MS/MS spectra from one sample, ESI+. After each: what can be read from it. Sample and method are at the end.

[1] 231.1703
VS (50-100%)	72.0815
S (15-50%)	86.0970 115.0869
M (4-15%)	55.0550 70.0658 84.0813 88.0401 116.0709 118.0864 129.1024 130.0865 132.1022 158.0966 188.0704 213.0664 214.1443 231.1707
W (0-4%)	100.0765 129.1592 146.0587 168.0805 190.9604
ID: C11H23N2O3+; most likely C11H22N2O3 as [M+H]+. No structure assigned. Class: Carboxylic acids and derivatives. Confidence 0.94. It comes off at 1.2 min.
Structure candidates for C11H22N2O3 [M+H]+, most likely first: Valylleucine, CC(C)CC(NC(=O)C(N)C(C)C)C(=O)O: 0.15; ValylIsoleucine, CCC(C)C(NC(=O)C(N)C(C)C)C(=O)O: 0.09; other: 0.76
Peak formulas, by exact mass: 55.0550 C4H7+; 70.0658 C4H8N+; 72.0815 C4H10N+; 84.0813 C5H10N+; 86.0970 C5H12N+; 88.0401 C3H6NO2+; 115.0869 C5H11N2O+; 116.0709 C5H10NO2+; 118.0864 C5H12NO2+; 129.1024 C6H13N2O+; 130.0865 C6H12NO2+; 132.1022 C6H14NO2+ (C5H9NO lost); 214.1443 C11H20NO3+ (NH3 lost); 231.1707 C11H23N2O3+ precursor

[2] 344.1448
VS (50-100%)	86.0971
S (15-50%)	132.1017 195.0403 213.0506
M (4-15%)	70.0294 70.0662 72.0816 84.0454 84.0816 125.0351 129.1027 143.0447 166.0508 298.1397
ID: C14H22N3O7+; most likely C14H21N3O7 as [M+H]+. No structure assigned. Confidence 0.79. It comes off at 1.8 min.
Peak formulas, by exact mass: 70.0294 C3H4NO+; 70.0662 C4H8N+; 72.0816 C4H10N+; 84.0454 C4H6NO+; 84.0816 C5H10N+; 86.0971 C5H12N+; 125.0351 C5H5N2O2+; 129.1027 C6H13N2O+; 132.1017 C6H14NO2+; 143.0447 C5H7N2O3+; 166.0508 C8H8NO3+; 195.0403 C8H7N2O4+; 213.0506 C8H9N2O5+; 298.1397 C13H20N3O5+ (CH2O2 lost)

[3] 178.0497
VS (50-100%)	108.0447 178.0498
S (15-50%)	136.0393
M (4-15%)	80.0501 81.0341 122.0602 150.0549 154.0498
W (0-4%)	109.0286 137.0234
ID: Ion formula C9H8NO3+; adduct and structure open. Class: Benzene and substituted derivatives. Confidence 1.00. It comes off at 1.9 min.
Peak formulas, by exact mass: 80.0501 C5H6N+ (C4H2O3 lost); 81.0341 C5H5O+ (C4H3NO2 lost); 108.0447 C6H6NO+ (C3H2O2 lost); 109.0286 C6H5O2+ (C3H3NO lost); 122.0602 C7H8NO+ (C2O2 lost); 136.0393 C7H6NO2+ (C2H2O lost); 137.0234 C7H5O3+ (C2H3N lost); 150.0549 C8H8NO2+ (CO lost); 178.0498 C9H8NO3+ precursor

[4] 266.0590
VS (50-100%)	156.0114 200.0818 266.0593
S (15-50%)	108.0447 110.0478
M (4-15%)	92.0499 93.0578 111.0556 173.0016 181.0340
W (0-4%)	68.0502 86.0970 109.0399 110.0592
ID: C11H12N3O3S+; most likely C11H11N3O3S as [M+H]+. No structure assigned. Class: Benzene and substituted derivatives. Confidence 0.99. It comes off at 1.6 min.
Structure candidates for C11H11N3O3S [M+H]+, most likely first: 5-Hydroxysulfapyridine, Nc1ccc(S(=O)(=O)Nc2ccc(O)cn2)cc1: 0.36; Nc1ccc(S(=O)(=O)Nc2ncccc2O)cc1 (in silico): 0.05; other: 0.59
Peak formulas, by exact mass: 92.0499 C6H6N+; 108.0447 C6H6NO+; 110.0478 C5H6N2O+•; 111.0556 C5H7N2O+; 156.0114 C6H6NO2S+; 173.0016 C5H5N2O3S+ (C6H7N lost); 200.0818 C11H10N3O+ (H2O2S lost); 266.0593 C11H12N3O3S+ precursor

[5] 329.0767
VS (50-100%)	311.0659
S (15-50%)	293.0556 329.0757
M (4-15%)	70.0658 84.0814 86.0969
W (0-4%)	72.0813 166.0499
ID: C16H13N2O6+; most likely C16H12N2O6 as [M+H]+. No structure assigned. Confidence 0.92. It comes off at 1.4 min.
Structure candidates for C16H12N2O6 [M+H]+, most likely first: Actinocin, Cc1c2oc3c(C)ccc(C(=O)O)c3nc-2c(C(=O)O)c(N)c1=O: 0.21; O=C(O)c1cc(N=CC=Nc2ccc(O)c(C(=O)O)c2)ccc1O: 0.11; O=C(O)c1cccc(N=CC=Nc2cccc(C(=O)O)c2O)c1O: 0.07; O=C(O)c1cc(C=NN=Cc2ccc(O)c(C(=O)O)c2)ccc1O: 0.06; other: 0.55
Peak formulas, by exact mass: 293.0556 C16H9N2O4+ (2 H2O lost); 311.0659 C16H11N2O5+ (H2O lost); 329.0757 C16H13N2O6+ precursor

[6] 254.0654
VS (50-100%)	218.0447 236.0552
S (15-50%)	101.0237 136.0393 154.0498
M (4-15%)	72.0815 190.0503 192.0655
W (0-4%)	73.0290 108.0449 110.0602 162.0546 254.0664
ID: C11H12NO6+; most likely C11H11NO6 as [M+H]+. No structure assigned. Class: Benzene and substituted derivatives. Confidence 1.00. It comes off at 1.8 min.
Structure candidates for C11H11NO6 [M+H]+, most likely first: 5-(3-carboxypropanoylamino)-2-hydroxybenzoic acid, O=C(O)CCC(=O)Nc1ccc(O)c(C(=O)O)c1: 0.49; 4-(3-carboxypropanoylamino)-2-hydroxybenzoic acid, O=C(O)CCC(=O)Nc1ccc(C(=O)O)c(O)c1: 0.12; other: 0.39
Peak formulas, by exact mass: 101.0237 C4H5O3+; 136.0393 C7H6NO2+; 154.0498 C7H8NO3+; 190.0503 C10H8NO3+ (CH2O2 + H2O lost); 192.0655 C10H10NO3+ (CH2O3 lost); 218.0447 C11H8NO4+ (2 H2O lost); 236.0552 C11H10NO5+ (H2O lost); 254.0664 C11H12NO6+ precursor

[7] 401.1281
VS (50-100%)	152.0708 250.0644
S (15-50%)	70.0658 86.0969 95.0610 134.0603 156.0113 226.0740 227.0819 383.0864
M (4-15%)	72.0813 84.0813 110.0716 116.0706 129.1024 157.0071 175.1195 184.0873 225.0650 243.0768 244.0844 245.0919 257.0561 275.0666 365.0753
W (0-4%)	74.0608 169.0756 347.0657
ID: C19H21N4O4S+; most likely C19H20N4O4S as [M+H]+. No structure assigned. Confidence 0.93. It comes off at 2.0 min.
Structure candidates for C19H20N4O4S [M+H]+, most likely first: Cc1ncc(CO)c(CNc2ccc(S(=O)(=O)Nc3ccccn3)cc2)c1O (in silico): 0.22; other: 0.78
Peak formulas, by exact mass: 70.0658 C4H8N+; 72.0813 C4H10N+; 84.0813 C5H10N+; 86.0969 C5H12N+; 95.0610 C5H7N2+; 110.0716 C5H8N3+; 116.0706 C5H10NO2+; 129.1024 C6H13N2O+; 134.0603 C8H8NO+; 152.0708 C8H10NO2+; 156.0113 C6H6NO2S+; 157.0071 C5H5N2O2S+; 184.0873 C11H10N3+; 225.0650 C5H13N4O4S+; 243.0768 C13H11N2O3+; 245.0919 C13H13N2O3+; 250.0644 C11H12N3O2S+; 257.0561 C13H9N2O4+

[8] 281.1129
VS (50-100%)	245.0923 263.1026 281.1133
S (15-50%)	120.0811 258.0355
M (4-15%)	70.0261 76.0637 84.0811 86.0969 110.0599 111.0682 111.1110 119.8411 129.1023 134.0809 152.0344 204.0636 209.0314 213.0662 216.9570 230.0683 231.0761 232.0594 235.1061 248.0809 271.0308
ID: Ion formula C13H17N2O5+; adduct and structure open. Confidence 0.95. It comes off at 1.7 min.
Peak formulas, by exact mass: 84.0811 C5H10N+; 86.0969 C5H12N+; 110.0599 C6H8NO+; 120.0811 C8H10N+; 129.1023 C6H13N2O+; 134.0809 C5H12NO3+; 152.0344 C7H6NO3+; 209.0314 C9H7NO5+•; 213.0662 C12H9N2O2+ (CH8O3 lost); 230.0683 C12H10N2O3+•; 231.0761 C12H11N2O3+ (CH6O2 lost); 245.0923 C13H13N2O3+ (2 H2O lost); 263.1026 C13H15N2O4+ (H2O lost); 281.1133 C13H17N2O5+ precursor

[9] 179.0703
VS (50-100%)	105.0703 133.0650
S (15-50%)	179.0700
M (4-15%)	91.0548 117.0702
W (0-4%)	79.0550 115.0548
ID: C10H11O3+; most likely C10H10O3 as [M+H]+. No structure assigned. Confidence 0.88. It comes off at 1.3 min.
Peak formulas, by exact mass: 91.0548 C7H7+ (C3H4O3 lost); 105.0703 C8H9+ (C2H2O3 lost); 117.0702 C9H9+ (CH2O3 lost); 133.0650 C9H9O+ (CH2O2 lost); 179.0700 C10H11O3+ precursor

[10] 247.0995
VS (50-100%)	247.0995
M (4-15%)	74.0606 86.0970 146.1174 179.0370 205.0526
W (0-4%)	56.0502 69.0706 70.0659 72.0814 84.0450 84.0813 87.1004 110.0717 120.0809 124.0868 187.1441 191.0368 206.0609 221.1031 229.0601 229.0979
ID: C14H16ClN2+; most likely C14H15ClN2 as [M+H]+. No structure assigned. Class: Quinolines and derivatives. Confidence 0.97. It comes off at 2.1 min.
Structure candidates for C14H15ClN2 [M+H]+, most likely first: 7-chloro-N-pent-4-en-2-ylquinolin-4-amine, C=CCC(C)Nc1ccnc2cc(Cl)ccc12: 0.25; other: 0.75
Peak formulas, by exact mass: 56.0502 C3H6N+; 69.0706 C5H9+; 70.0659 C4H8N+; 72.0814 C4H10N+; 84.0813 C5H10N+; 86.0970 C5H12N+; 120.0809 C8H10N+; 179.0370 C9H8ClN2+ (C5H8 lost); 191.0368 C10H8ClN2+ (C4H8 lost); 205.0526 C11H10ClN2+ (C3H6 lost); 247.0995 C14H16ClN2+ precursor

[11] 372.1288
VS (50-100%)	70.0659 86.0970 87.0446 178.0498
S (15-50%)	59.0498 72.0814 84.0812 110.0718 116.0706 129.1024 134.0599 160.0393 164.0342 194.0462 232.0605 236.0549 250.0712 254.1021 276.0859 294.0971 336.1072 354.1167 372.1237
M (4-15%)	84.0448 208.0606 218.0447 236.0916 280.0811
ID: C16H22NO9+; most likely C16H21NO9 as [M+H]+. No structure assigned. Confidence 0.93. It comes off at 2.0 min.
Peak formulas, by exact mass: 59.0498 C3H7O+; 70.0659 C4H8N+; 72.0814 C4H10N+; 84.0448 C4H6NO+; 84.0812 C5H10N+; 86.0970 C5H12N+; 87.0446 C4H7O2+; 116.0706 C5H10NO2+; 134.0599 C8H8NO+; 160.0393 C9H6NO2+; 164.0342 C8H6NO3+; 178.0498 C9H8NO3+; 208.0606 C10H10NO4+; 236.0549 C11H10NO5+; 236.0916 C12H14NO4+; 250.0712 C12H12NO5+; 254.1021 C12H16NO5+; 280.0811 C13H14NO6+ (C3H8O3 lost); 294.0971 C14H16NO6+ (C2H6O3 lost); 336.1072 C16H18NO7+ (2 H2O lost)

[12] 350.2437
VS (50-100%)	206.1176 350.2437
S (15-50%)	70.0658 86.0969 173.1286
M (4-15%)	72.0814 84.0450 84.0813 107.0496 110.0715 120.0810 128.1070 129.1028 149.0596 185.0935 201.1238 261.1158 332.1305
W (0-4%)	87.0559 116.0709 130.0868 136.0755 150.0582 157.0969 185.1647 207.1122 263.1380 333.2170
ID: Level 4: C19H31N3O3 | [M+H]+. It comes off at 2.1 min.
Peak formulas, by exact mass: 70.0658 C4H8N+; 72.0814 C4H10N+; 84.0450 C4H6NO+; 84.0813 C5H10N+; 86.0969 C5H12N+; 107.0496 C7H7O+; 110.0715 C5H8N3+; 120.0810 C8H10N+; 128.1070 C7H14NO+; 129.1028 C6H13N2O+; 149.0596 C9H9O2+; 173.1286 C8H17N2O2+; 201.1238 C9H17N2O3+; 206.1176 C12H16NO2+; 350.2437 C19H32N3O3+ precursor

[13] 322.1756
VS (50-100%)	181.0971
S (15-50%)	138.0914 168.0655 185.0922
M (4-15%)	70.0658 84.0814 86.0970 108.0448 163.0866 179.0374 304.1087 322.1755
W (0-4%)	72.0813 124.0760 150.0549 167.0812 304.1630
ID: Tentative composition C16H24N3O4+. Another ion of the same compound would help confirm this. Confidence 0.53. It comes off at 2.0 min.
Peak formulas, by exact mass: 70.0658 C4H8N+; 84.0814 C5H10N+; 86.0970 C5H12N+; 108.0448 C6H6NO+; 138.0914 C8H12NO+; 163.0866 C9H11N2O+; 168.0655 C8H10NO3+; 181.0971 C9H13N2O2+; 185.0922 C8H13N2O3+; 322.1755 C16H24N3O4+ precursor

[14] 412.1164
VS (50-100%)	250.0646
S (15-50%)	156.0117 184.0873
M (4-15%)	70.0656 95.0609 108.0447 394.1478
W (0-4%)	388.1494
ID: C17H22N3O7S+; most likely C17H21N3O7S as [M+H]+. No structure assigned. Confidence 0.98. It comes off at 1.7 min.
Structure candidates for C17H21N3O7S [M+H]+, most likely first: O=S(=O)(Nc1ccccn1)c1ccc(NC2OC(CO)C(O)C(O)C2O)cc1: 0.25; Nc1ccc(S(=O)(=O)N(c2ccccn2)C2OC(CO)C(O)C(O)C2O)cc1 (in silico): 0.05; other: 0.70
Peak formulas, by exact mass: 70.0656 C4H8N+; 95.0609 C5H7N2+; 108.0447 C6H6NO+; 156.0117 C6H6NO2S+; 184.0873 C11H10N3+; 250.0646 C11H12N3O2S+

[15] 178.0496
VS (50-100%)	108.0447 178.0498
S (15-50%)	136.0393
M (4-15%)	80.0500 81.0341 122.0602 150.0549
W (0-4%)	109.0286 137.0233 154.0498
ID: Ion formula C9H8NO3+; adduct and structure open. Class: Benzene and substituted derivatives. Confidence 1.00. It comes off at 1.4 min.
Peak formulas, by exact mass: 80.0500 C5H6N+ (C4H2O3 lost); 81.0341 C5H5O+ (C4H3NO2 lost); 108.0447 C6H6NO+ (C3H2O2 lost); 109.0286 C6H5O2+ (C3H3NO lost); 122.0602 C7H8NO+ (C2O2 lost); 136.0393 C7H6NO2+ (C2H2O lost); 137.0233 C7H5O3+ (C2H3N lost); 150.0549 C8H8NO2+ (CO lost); 178.0498 C9H8NO3+ precursor

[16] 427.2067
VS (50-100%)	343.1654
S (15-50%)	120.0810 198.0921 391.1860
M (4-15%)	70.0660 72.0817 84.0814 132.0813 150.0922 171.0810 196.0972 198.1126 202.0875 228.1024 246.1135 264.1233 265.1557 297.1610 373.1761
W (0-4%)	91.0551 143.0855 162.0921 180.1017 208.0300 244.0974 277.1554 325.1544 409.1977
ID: C20H31N2O8+; most likely C20H30N2O8 as [M+H]+. No structure assigned. Class: Carboxylic acids and derivatives. Confidence 0.98. It comes off at 1.5 min.
Structure candidates for C20H30N2O8 [M+H]+, most likely first: CC(C)C(NC(=O)C(Cc1ccccc1)NCC(=O)C(O)C(O)C(O)CO)C(=O)O (in silico): 0.13; other: 0.87
Peak formulas, by exact mass: 70.0660 C4H8N+; 72.0817 C4H10N+; 84.0814 C5H10N+; 120.0810 C8H10N+; 132.0813 C9H10N+; 150.0922 C9H12NO+; 171.0810 C12H11O+; 196.0972 C10H14NO3+; 198.0921 C13H12NO+; 198.1126 C10H16NO3+; 202.0875 C12H12NO2+; 228.1024 C14H14NO2+; 246.1135 C14H16NO3+; 264.1233 C14H18NO4+; 265.1557 C14H21N2O3+; 297.1610 C18H21N2O2+; 343.1654 C19H23N2O4+ (CH8O4 lost); 373.1761 C20H25N2O5+ (3 H2O lost); 391.1860 C20H27N2O6+ (2 H2O lost)

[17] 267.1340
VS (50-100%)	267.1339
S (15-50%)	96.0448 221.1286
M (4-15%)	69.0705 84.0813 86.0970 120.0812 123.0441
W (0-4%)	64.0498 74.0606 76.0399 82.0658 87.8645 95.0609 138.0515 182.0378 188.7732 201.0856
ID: C13H19N2O4+; most likely C13H18N2O4 as [M+H]+. No structure assigned. Class: Carboxylic acids and derivatives. Confidence 0.81. It comes off at 1.2 min.
Peak formulas, by exact mass: 69.0705 C5H9+; 74.0606 C3H8NO+; 76.0399 C2H6NO2+; 82.0658 C5H8N+; 84.0813 C5H10N+; 86.0970 C5H12N+; 95.0609 C5H7N2+; 96.0448 C5H6NO+; 120.0812 C8H10N+; 123.0441 C7H7O2+; 221.1286 C12H17N2O2+ (CH2O2 lost); 267.1339 C13H19N2O4+ precursor

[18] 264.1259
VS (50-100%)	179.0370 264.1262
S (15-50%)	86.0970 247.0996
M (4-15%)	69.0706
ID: Didesethyl Chloroquine, C14H18ClN3, [M+H]+, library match (level 2). SMILES CC(CCCN)Nc1ccnc2cc(Cl)ccc12. Compound class: Organoheterocyclic compounds / Quinolines and derivatives. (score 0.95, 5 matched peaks). It comes off at 1.5 min.
Peak formulas, by exact mass: 69.0706 C5H9+; 86.0970 C5H12N+ (*C(C)CCCN); 179.0370 C9H8ClN2+ (*Nc1ccnc2cc(Cl)ccc12); 247.0996 C14H16ClN2+ (NH3 lost); 264.1262 C14H19ClN3+ precursor

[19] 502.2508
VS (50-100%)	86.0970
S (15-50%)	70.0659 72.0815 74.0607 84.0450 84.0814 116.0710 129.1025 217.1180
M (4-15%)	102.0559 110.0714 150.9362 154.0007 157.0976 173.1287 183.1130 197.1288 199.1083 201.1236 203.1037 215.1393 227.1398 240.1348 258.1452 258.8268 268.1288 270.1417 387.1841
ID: C21H36N5O9+; most likely C21H35N5O9 as [M+H]+. No structure assigned. Class: Polypeptides. Confidence 0.94. It comes off at 2.0 min.
Peak formulas, by exact mass: 70.0659 C4H8N+; 72.0815 C4H10N+; 74.0607 C3H8NO+; 84.0450 C4H6NO+; 84.0814 C5H10N+; 86.0970 C5H12N+; 102.0559 C4H8NO2+; 110.0714 C5H8N3+; 116.0710 C5H10NO2+; 129.1025 C6H13N2O+; 157.0976 C7H13N2O2+; 173.1287 C8H17N2O2+; 183.1130 C9H15N2O2+; 197.1288 C10H17N2O2+; 199.1083 C9H15N2O3+; 201.1236 C9H17N2O3+; 203.1037 C8H15N2O4+; 215.1393 C10H19N2O3+; 217.1180 C9H17N2O4+; 227.1398 C11H19N2O3+; 240.1348 C11H18N3O3+; 258.1452 C11H20N3O4+; 268.1288 C12H18N3O4+; 270.1417 C7H20N5O6+

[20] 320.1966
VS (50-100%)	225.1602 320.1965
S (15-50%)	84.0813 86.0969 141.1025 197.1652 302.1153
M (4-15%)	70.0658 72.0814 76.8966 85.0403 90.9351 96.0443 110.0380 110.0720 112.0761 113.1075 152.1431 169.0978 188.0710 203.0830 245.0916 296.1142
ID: Ion formula C17H26N3O3+; adduct and structure open. Confidence 0.95. It comes off at 1.6 min.
Peak formulas, by exact mass: 70.0658 C4H8N+; 72.0814 C4H10N+; 84.0813 C5H10N+; 85.0403 C3H5N2O+; 86.0969 C5H12N+; 96.0443 C5H6NO+; 110.0720 C5H8N3+; 112.0761 C6H10NO+; 113.1075 C6H13N2+; 141.1025 C7H13N2O+; 152.1431 C10H18N+; 169.0978 C8H13N2O2+; 188.0710 C11H10NO2+; 197.1652 C11H21N2O+; 225.1602 C12H21N2O2+ (C5H5NO lost); 320.1965 C17H26N3O3+ precursor

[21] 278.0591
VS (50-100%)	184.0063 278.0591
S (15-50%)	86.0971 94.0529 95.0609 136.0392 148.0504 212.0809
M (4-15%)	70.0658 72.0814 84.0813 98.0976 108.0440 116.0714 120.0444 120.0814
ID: C12H12N3O3S+; most likely C12H11N3O3S as [M+H]+. No structure assigned. Class: Benzene and substituted derivatives. Confidence 0.99. It comes off at 1.9 min.
Structure candidates for C12H11N3O3S [M+H]+, most likely first: N-[4-(pyridin-2-ylsulfamoyl)phenyl]formamide, O=CNc1ccc(S(=O)(=O)Nc2ccccn2)cc1 (in silico): 0.21; other: 0.79
Peak formulas, by exact mass: 70.0658 C4H8N+; 94.0529 C5H6N2+•; 95.0609 C5H7N2+; 108.0440 C6H6NO+; 120.0444 C7H6NO+; 120.0814 C8H10N+; 136.0392 C7H6NO2+; 148.0504 C7H6N3O+; 184.0063 C7H6NO3S+ (C5H6N2 lost); 278.0591 C12H12N3O3S+ precursor

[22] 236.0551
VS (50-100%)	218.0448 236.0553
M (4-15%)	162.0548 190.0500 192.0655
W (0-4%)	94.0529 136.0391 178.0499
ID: Ion formula C11H10NO5+; adduct and structure open. Confidence 1.00. It comes off at 1.9 min.
Peak formulas, by exact mass: 162.0548 C9H8NO2+ (C2H2O3 lost); 190.0500 C10H8NO3+ (CH2O2 lost); 192.0655 C10H10NO3+ (CO2 lost); 218.0448 C11H8NO4+ (H2O lost); 236.0553 C11H10NO5+ precursor

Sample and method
Species: Homo sapiens
Instrument: Q Exactive
Extract: methanol-water (1:1)
Treatment: anti-inflammatory diet
Method: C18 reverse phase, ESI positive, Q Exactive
Clinical group: rheumatoid arthritis
Material: feces
Time: visit T1
Title: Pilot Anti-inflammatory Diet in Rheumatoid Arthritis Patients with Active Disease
